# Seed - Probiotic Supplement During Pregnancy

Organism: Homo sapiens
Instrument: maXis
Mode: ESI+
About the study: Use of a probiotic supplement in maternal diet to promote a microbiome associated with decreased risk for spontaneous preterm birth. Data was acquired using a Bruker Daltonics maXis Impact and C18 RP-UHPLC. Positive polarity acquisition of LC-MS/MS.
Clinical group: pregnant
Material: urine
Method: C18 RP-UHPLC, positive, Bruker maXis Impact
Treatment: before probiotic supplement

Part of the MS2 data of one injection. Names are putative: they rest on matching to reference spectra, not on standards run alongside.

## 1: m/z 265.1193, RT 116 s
main peaks, 10-100%: m/z 84.0454 [C4H6NO+]; 91.0551 [C7H7+ benzyl/tropylium]; 130.0508 [C5H8NO3+]; 136.0766 [C8H10NO+]
other peaks, 0-10%: m/z 92.0592; 101.0723 [C4H9N2O+]; 102.0551 [C4H8NO2+]; 118.0648; 120.0824; 128.0507; 129.0678; 131.0537; 146.0601; 147.0789; 172.0767; 189.1026
What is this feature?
[M+H]+ of Phenylacetylglutamine (C13H16N2O4); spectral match. NC(=O)CCC(NC(=O)Cc1ccccc1)C(=O)O. Compound class: Organic acids and derivatives / Carboxylic acids and derivatives.

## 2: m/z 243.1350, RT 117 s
main peaks, 10-100%: m/z 84.0455 [C4H6NO+]; 85.0293 [C4H5O2+]; 130.0504 [C5H8NO3+]; 147.0767 [C5H11N2O3+]
other peaks, 0-10%: m/z 69.0708; 81.0710; 84.0819 [C5H10N+]; 85.0504; 101.0703; 102.0921 [C5H12NO+]; 114.0923; 129.0675 [C5H9N2O2+]; 131.0545; 136.0874; 145.0515; 152.1078; 164.0838; 187.0989; 202.1088 [C9H16NO4+]
What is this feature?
Likely formula C11H18N2O4 ([M+H]+, ion C11H19N2O4+). Class: Carboxylic acids and derivatives. Confidence 0.96.
Candidates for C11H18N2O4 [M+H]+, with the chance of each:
0.19 5-amino-2-(hex-2-enoylamino)-5-oxopentanoic acid, CCCC=CC(=O)NC(CCC(N)=O)C(=O)O (in silico)
0.81 none of these

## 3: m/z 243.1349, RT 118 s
main peaks, 10-100%: m/z 84.0453 [C4H6NO+]; 85.0299 [C4H5O2+]; 130.0508 [C5H8NO3+]
other peaks, 0-10%: m/z 83.0610; 97.0655; 101.0716; 114.0928; 129.0670 [C5H9N2O2+]; 131.0527; 147.0779 [C5H11N2O3+]; 152.1075; 202.1093
Which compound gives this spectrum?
Likely formula C11H18N2O4 ([M+H]+, ion C11H19N2O4+). Class: Carboxylic acids and derivatives. Confidence 0.99.
Candidates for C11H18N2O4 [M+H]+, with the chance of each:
0.19 5-amino-2-(hex-2-enoylamino)-5-oxopentanoic acid, CCCC=CC(=O)NC(CCC(N)=O)C(=O)O (in silico)
0.81 none of these

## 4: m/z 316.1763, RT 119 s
main peaks, 10-100%: m/z 81.0708 [C6H9+]; 85.0296 [C4H5O2+]; 91.0557 [C7H7+]; 95.0499 [C6H7O+]; 109.0656 [C7H9O+]; 127.0762 [C7H11O2+]; 137.0610 [C8H9O2+]; 144.1023 [C7H14NO2+]; 155.0707 [C8H11O3+]; 159.0653 [C7H11O4+]; 176.0925 [C7H14NO4+]; 216.1231; 239.0927 [C12H15O5+]; 316.1759 [C15H26NO6+ precursor]
other peaks, 0-10%: m/z 85.0645 [C5H9O+]; 99.0447 [C5H7O2+]; 115.0398 [C5H7O3+]; 156.0750; 211.0978 [C11H15O4+]; 217.1299; 257.1020; 259.0779
Which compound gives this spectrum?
CAR 8:2;O2, C15H25NO6, [M+H]+; acylcarnitine by its class-specific fragments.

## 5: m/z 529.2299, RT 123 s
main peaks, 10-100%: m/z 129.0667 [C5H9N2O2+]; 130.0507 [C5H8NO3+]; 136.0765 [C8H10NO+]; 147.0774 [C5H11N2O3+]; 248.0928 [C13H14NO4+]; 265.1192 [C13H17N2O4+]
other peaks, 0-10%: m/z 84.0454; 91.0551; 131.0538; 219.1137; 247.1085 [C13H15N2O3+]; 266.1223
Best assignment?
The ion is C26H33N4O8+. Class: Carboxylic acids and derivatives. Confidence 1.00.
Candidates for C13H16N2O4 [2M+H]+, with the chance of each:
0.30 Phenylacetylglutamine, NC(=O)CCC(NC(=O)Cc1ccccc1)C(=O)O
0.70 none of these

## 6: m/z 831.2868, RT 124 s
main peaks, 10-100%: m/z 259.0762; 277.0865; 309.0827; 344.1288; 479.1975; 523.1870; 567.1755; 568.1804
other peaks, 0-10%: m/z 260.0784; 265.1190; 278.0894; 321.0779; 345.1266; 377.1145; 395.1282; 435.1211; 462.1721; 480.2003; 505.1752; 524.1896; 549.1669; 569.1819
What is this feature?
Unassigned.

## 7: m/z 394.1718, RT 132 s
main peaks, 10-100%: m/z 79.0554 [C6H7+]; 107.0499 [C7H7O+]; 109.1024 [C8H13+]; 113.0235 [C5H5O3+]; 119.0865 [C9H11+]; 121.1016 [C9H13+]; 131.0350 [C5H7O4+]; 136.0760; 137.1005; 141.0197 [C6H5O4+]; 147.0837; 159.0303 [C6H7O5+]; 165.0916 [C10H13O2+]; 166.0967; 167.1072 [C10H15O2+]; 183.1023 [C10H15O3+]; 213.0744; 251.1037
other peaks, 0-10%: m/z 85.0304; 107.0855 [C8H11+]; 123.0463; 138.0975
What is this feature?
The ion is C16H28NO10+. Confidence 1.00.

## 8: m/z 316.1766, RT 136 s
main peaks, 10-100%: m/z 81.0711 [C6H9+]; 85.0289 [C4H5O2+]; 109.0654 [C7H9O+]; 123.0452 [C7H7O2+]; 127.0753 [C7H11O2+]; 137.0604 [C8H9O2+]; 144.1051; 155.0707 [C8H11O3+]; 239.0929 [C12H15O5+]; 316.1755 [C15H26NO6+ precursor]
other peaks, 0-10%: m/z 85.0641; 103.0417; 111.0454 [C6H7O2+]; 122.0960; 126.0372; 131.0497 [C9H7O+]; 138.0621; 149.0607 [C9H9O2+]; 170.0304; 211.0930; 277.1323; 314.1657
Best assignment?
The ion is C15H26NO6+. Class: Fatty Acyls. Confidence 1.00.

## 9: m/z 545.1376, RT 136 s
main peaks, 10-100%: m/z 130.0504 [C5H8NO3+]; 177.0340; 188.0709 [C11H10NO2+]; 199.0731 [C8H11N2O4+]; 223.0201; 231.0418; 248.0931 [C13H14NO4+]; 265.1175 [C9H21N4OS2+]; 289.0299; 298.0549; 317.1140
other peaks, 0-10%: m/z 122.0266; 131.0542; 145.0607 [C5H9N2O3+]; 178.0010 [C5H8NO2S2+]; 179.0468 [C8H7N2O3+]; 195.0279; 243.0458; 287.1029; 318.1164; 351.1056 [C13H23N2O5S2+]; 352.0623 [C14H14N3O6S+]
Annotation?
Likely formula C21H28N4O9S2 ([M+H]+, ion C21H29N4O9S2+). Class: Carboxylic acids and derivatives. Confidence 0.97.
Candidates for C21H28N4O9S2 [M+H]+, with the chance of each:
0.20 NC(CSSCC(NC(=O)CCC(NC(=O)Cc1ccccc1)C(=O)O)C(=O)NCC(=O)O)C(=O)O (in silico)
0.80 none of these

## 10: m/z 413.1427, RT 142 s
main peaks, 10-100%: m/z 136.0627 [C5H6N5+ protonated adenine]; 162.0419 [C6H4N5O+]; 281.0997
other peaks, 0-10%: m/z 120.0659 [C4H10NO3+]; 137.0644; 163.0454; 223.0957; 282.1037
Annotation?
Level 2: N6-Threonylcarbamoyladenosine | C15H20N6O8 | [M+H]+ | CC(O)C(NC(=O)Nc1ncnc2c1ncn2C1OC(CO)C(O)C1O)C(=O)O. Compound class: Nucleosides, nucleotides, and analogues / Purine nucleosides.

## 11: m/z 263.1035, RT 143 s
main peaks, 10-100%: m/z 85.0290 [C4H5O2+]; 105.0346 [C7H5O+]; 120.0815 [C8H10N+]; 130.0658 [C9H8N+]; 132.0449 [C8H6NO+]; 157.0768 [C10H9N2+]; 158.0609 [C10H8NO+]; 159.0636; 175.0877 [C10H11N2O+]
other peaks, 0-10%: m/z 84.0444; 91.0564; 116.0723 [C5H10NO2+]; 123.0444; 131.0684; 133.0476; 144.1035; 176.0919; 199.0870; 203.0826 [C11H11N2O2+]; 204.0688; 207.0663 [C11H11O4+]; 221.0930 [C11H13N2O3+]
What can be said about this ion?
Likely formula C13H14N2O4 ([M+H]+, ion C13H15N2O4+). Confidence 0.99.
Candidates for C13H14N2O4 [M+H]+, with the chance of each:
0.30 2-acetamido-3-(2-oxo-1,3-dihydroindol-3-yl)propanoic acid, CC(=O)NC(CC1C(=O)Nc2ccccc21)C(=O)O
0.18 CC(=O)N1C(C(=O)O)CC2(O)c3ccccc3NC12
0.52 none of these

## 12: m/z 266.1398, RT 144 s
main peaks, 10-100%: m/z 84.0452 [C4H6NO+]; 85.0295 [C4H5O2+]; 91.0544 [C7H7+]; 105.0346 [C7H5O+]; 120.0816 [C8H10N+]; 130.0506 [C5H8NO3+]; 131.0679; 159.0636; 176.0907
other peaks, 0-10%: m/z 79.0558; 86.0335; 121.0665 [C8H9O+]; 121.0854; 132.0465; 133.0488; 136.0782; 144.1019 [C7H14NO2+]; 157.0760; 158.0622; 175.0850; 207.0667 [C11H11O4+]; 264.1658
Best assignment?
The ion is C14H20NO4+. Class: Benzene and substituted derivatives. Confidence 1.00.
Candidates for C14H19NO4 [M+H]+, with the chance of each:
0.30 Benzoyl-carnitine, C[N+](C)(C)CC(CC(=O)[O-])OC(=O)c1ccccc1
0.70 none of these

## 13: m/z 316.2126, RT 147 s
main peaks, 10-100%: m/z 81.0710 [C6H9+]; 84.0819 [C5H10N+]; 102.0920 [C5H12NO+]; 123.1173 [C9H15+]; 316.2131 [C16H30NO5+ precursor]
other peaks, 0-10%: m/z 85.0284; 103.0953; 115.0397 [C5H7O3+]; 121.1030; 124.1211; 128.1079 [C7H14NO+]; 133.0494; 149.0613; 167.0156; 184.1703 [C11H22NO+]
What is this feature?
Likely formula C16H29NO5 ([M+H]+, ion C16H30NO5+). Class: Fatty Acyls. Confidence 0.91.
Candidates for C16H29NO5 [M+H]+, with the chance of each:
0.11 COC(=O)CCC(=O)OCCN1C(C)(C)CC(O)CC1(C)C
0.03 CC1(C)CC(OC(=O)CCCC(=O)O)CC(C)(C)N1CCO (in silico)
0.03 COC(=O)CCC(=O)OC1CC(C)(C)N(CCO)C(C)(C)C1 (in silico)
0.83 none of these

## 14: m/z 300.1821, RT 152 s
main peaks, 10-100%: m/z 69.0707 [C5H9+]; 85.0294 [C4H5O2+]; 97.0658 [C6H9O+]; 113.0970 [C7H13O+]; 141.0916 [C8H13O2+]; 144.1032 [C7H14NO2+]; 162.0236; 171.0113; 172.0441; 223.0947; 232.1186 [C10H18NO5+]; 300.1811 [C15H26NO5+ precursor]
other peaks, 0-10%: m/z 91.0548 [C7H7+]; 93.0724; 101.0422; 143.0160; 195.0927; 197.0766; 198.0578; 215.0838; 225.1072; 238.0200
What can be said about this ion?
CAR 8:2;O, C15H25NO5, [M+H]+; acylcarnitine by its class-specific fragments. Only the carbons, unsaturation and extra oxygens of the chain are known.

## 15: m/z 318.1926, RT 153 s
main peaks, 10-100%: m/z 83.0870 [C6H11+]; 85.0290 [C4H5O2+]; 93.0700 [C7H9+]; 102.0934; 111.0821 [C7H11O+]; 129.0922 [C7H13O2+]; 139.0759 [C8H11O2+]; 144.1033 [C7H14NO2+]; 157.0879; 172.0433; 198.0584; 213.1153 [C14H15NO+•]; 215.0863; 244.0673; 316.2147; 318.1919 [C15H28NO6+ precursor]
other peaks, 0-10%: m/z 95.0884; 109.1016 [C8H13+]; 135.0830; 140.0769; 152.0801; 257.0981
Identity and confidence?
CAR 8:1;O2, C15H27NO6, [M+H]+; acylcarnitine by its class-specific fragments. Only the carbons, unsaturation and extra oxygens of the chain are known.

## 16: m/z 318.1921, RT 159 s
main peaks, 10-100%: m/z 83.0861 [C6H11+]; 85.0296 [C4H5O2+]; 95.0866 [C7H11+]; 111.0817 [C7H11O+]; 121.0659 [C8H9O+]; 125.0242 [C6H5O3+]; 139.0761 [C8H11O2+]; 144.1016; 157.0876 [C8H13O3+]; 175.0978 [C8H15O4+]; 203.1070 [C13H15O2+]; 209.0466; 241.1072 [C12H17O5+]; 256.1199 [C12H18NO5+]; 318.1903 [C15H28NO6+ precursor]
other peaks, 0-10%: m/z 93.0704 [C7H9+]; 140.0796; 155.0699; 161.0960; 210.0479; 221.1191 [C13H17O3+]; 259.1202 [C12H19O6+]
Best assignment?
Lipid: CAR 8:1;O2 (C15H27NO6, [M+H]+). The places of the oxygens and of any double bond are not determined.

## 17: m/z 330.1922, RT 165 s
main peaks, 10-100%: m/z 85.0292 [C4H5O2+]; 95.0865 [C7H11+]; 105.0705 [C8H9+]; 123.0814 [C8H11O+]; 144.1029 [C7H14NO2+]; 151.0761 [C9H11O2+]; 169.0866 [C9H13O3+]; 253.1078 [C13H17O5+]; 330.1916 [C16H28NO6+ precursor]
other peaks, 0-10%: m/z 79.0557; 81.0707 [C6H9+]; 86.0324; 96.0902; 109.0663; 124.0847; 130.0661; 133.0665 [C9H9O+]; 145.1056; 149.0607; 152.0791; 154.0869 [C8H12NO2+]
Annotation?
Level 3: CAR 9:2;O2 | C16H27NO6 | [M+H]+. The places of the oxygens and of any double bond are not determined.

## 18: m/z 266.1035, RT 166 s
main peaks, 10-100%: m/z 84.0451 [C4H6NO+]; 91.0552 [C7H7+ benzyl/tropylium]; 102.0559 [C4H8NO2+]; 130.0506 [C5H8NO3+]; 148.0610 [C5H10NO4+]
other peaks, 0-10%: m/z 85.0482; 92.0594; 131.0533; 145.0316; 204.1398
What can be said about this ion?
N-Phenylacetylglutamic acid, C13H15NO5, [M+H]+, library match (level 2). SMILES O=C(O)CCC(NC(=O)Cc1ccccc1)C(=O)O. Compound class: Carboxylic acids and derivatives.

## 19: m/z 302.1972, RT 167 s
main peaks, 10-100%: m/z 81.0714 [C6H9+]; 84.0821 [C5H10N+]; 85.0296 [C4H5O2+]; 91.0551 [C7H7+]; 99.0814 [C6H11O+]; 109.0653 [C7H9O+]; 113.0240 [C5H5O3+]; 130.0514 [C5H8NO3+]; 130.0862 [C6H12NO2+]; 131.0858 [C10H11+]; 136.0445; 136.0773 [C8H10NO+]; 141.0188 [C6H5O4+]; 144.1018 [C7H14NO2+]; 147.0802; 175.0830; 182.0494; 196.1695; 197.1750; 241.1898; 243.1209; 302.1985 [C15H28NO5+ precursor]
Annotation?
acylcarnitine; CAR 8:1;O; C15H27NO5; [M+H]+.

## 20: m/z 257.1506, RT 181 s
main peaks, 10-100%: m/z 84.0453 [C4H6NO+]; 130.0508 [C5H8NO3+]; 147.0771 [C5H11N2O3+]
other peaks, 0-10%: m/z 83.0614 [C4H7N2+]; 83.0865 [C6H11+]; 101.0715 [C4H9N2O+]; 111.0810 [C7H11O+]; 128.1077 [C7H14NO+]; 129.0664 [C5H9N2O2+]; 131.0540
What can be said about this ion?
Likely formula C12H20N2O4 ([M+H]+, ion C12H21N2O4+). Class: Carboxylic acids and derivatives. Confidence 0.73.
Candidates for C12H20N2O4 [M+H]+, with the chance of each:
0.17 N(2)-[(2E)-3-methylhex-2-enoyl]-glutamine, CCCC(C)=CC(=O)NC(CCC(N)=O)C(=O)O
0.06 5-amino-2-(hept-2-enoylamino)-5-oxopentanoic acid, CCCCC=CC(=O)NC(CCC(N)=O)C(=O)O (in silico)
0.77 none of these

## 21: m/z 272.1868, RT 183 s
main peaks, 10-100%: m/z 85.0293 [C4H5O2+]; 213.1127 [C11H17O4+]; 272.1863 [C14H26NO4+ precursor]
other peaks, 0-10%: m/z 83.0865 [C6H11+]; 86.0329; 111.0811; 129.0916 [C7H13O2+]; 144.1031 [C7H14NO2+]; 214.1154
What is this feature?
acylcarnitine; CAR 7:1; C14H25NO4; [M+H]+.

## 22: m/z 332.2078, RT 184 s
main peaks, 10-100%: m/z 85.0292 [C4H5O2+]; 123.1178 [C9H15+]; 144.1014; 151.1127 [C10H15O+]; 169.1241 [C10H17O2+]; 227.1288 [C12H19O4+]; 253.1435; 330.2286; 332.2072 [C16H30NO6+ precursor]
other peaks, 0-10%: m/z 81.0706 [C6H9+]; 86.0319; 97.1016 [C7H13+]; 105.0710; 107.0852 [C8H11+]; 124.1215; 125.0971 [C8H13O+]; 133.1008; 145.1022; 149.0613 [C9H9O2+]; 158.0622; 175.0871; 254.1466
Annotation?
acylcarnitine; CAR 9:1;O2; C16H29NO6; [M+H]+. The places of the oxygens and of any double bond are not determined.

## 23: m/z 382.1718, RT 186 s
main peaks, 10-100%: m/z 83.0867 [C6H11+]; 97.1015 [C7H13+]; 125.0967 [C8H13O+]; 143.1073 [C8H15O2+]; 171.1023 [C9H15O3+]
other peaks, 0-10%: m/z 144.1112; 189.1135
What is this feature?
Likely formula C15H24O10 ([M+NH4]+, ion C15H28NO10+). Confidence 0.93.

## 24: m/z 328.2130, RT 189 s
main peaks, 10-100%: m/z 79.0546 [C6H7+]; 85.0295 [C4H5O2+]; 91.0548 [C7H7+]; 93.0705 [C7H9+]; 105.0711 [C8H9+]; 107.0864 [C8H11+]; 109.1019 [C8H13+]; 121.1015 [C9H13+]; 133.1025 [C10H13+]; 144.1031 [C7H14NO2+]; 149.0974 [C10H13O+]; 151.1125 [C10H15O+]; 157.0500 [C7H9O4+]; 167.1077 [C10H15O2+]; 253.1430; 328.2112 [C17H30NO5+ precursor]
other peaks, 0-10%: m/z 81.0710 [C6H9+]; 108.0890; 123.1170 [C9H15+]; 131.0874; 139.1132 [C9H15O+]; 326.1970
Identity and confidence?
Level 3: CAR 10:2;O | C17H29NO5 | [M+H]+.

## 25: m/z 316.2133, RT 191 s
main peaks, 10-100%: m/z 85.0292 [C4H5O2+]; 95.0857 [C7H11+]; 121.0662 [C8H9O+]; 123.0453 [C7H7O2+]; 127.1121 [C8H15O+]; 149.0605 [C9H9O2+]; 150.0639; 155.1071 [C9H15O2+]; 157.0513 [C7H9O4+]; 316.2134 [C16H30NO5+ precursor]
other peaks, 0-10%: m/z 86.0328; 107.0500 [C7H7O+]; 113.0964 [C7H13O+]; 128.1165; 133.0674; 144.1032 [C7H14NO2+]; 145.0656 [C10H9O+]; 147.0823 [C10H11O+]; 156.1089; 158.1554 [C9H20NO+]; 161.0609 [C10H9O2+]; 257.1384
Annotation?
CAR 9:1;O, C16H29NO5, [M+H]+; acylcarnitine by its class-specific fragments. Only the carbons, unsaturation and extra oxygens of the chain are known.
